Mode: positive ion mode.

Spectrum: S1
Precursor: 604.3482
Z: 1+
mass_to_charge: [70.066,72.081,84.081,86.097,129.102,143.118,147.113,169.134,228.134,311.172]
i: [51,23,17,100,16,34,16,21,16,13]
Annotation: Composition C29H46N7O7+; not identified further. Likely class: Polypeptides. RT = 150 s.
Peak formulas, by exact mass: 70.066 C4H8N+ | 72.081 C4H10N+ | 84.081 C5H10N+ | 86.097 C5H12N+ | 143.118 C7H15N2O+ | 147.113 C6H15N2O2+ | 169.134 C9H17N2O+ | 228.134 C10H18N3O3+ | 311.172 C14H23N4O4+

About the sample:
Organism or sample type: Mus musculus
Instrument: Q Exactive
Extract: methanol-water (1:1)
Method: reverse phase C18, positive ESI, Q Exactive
Data set: ABX 3D Mouse Plates 1-16
Accession: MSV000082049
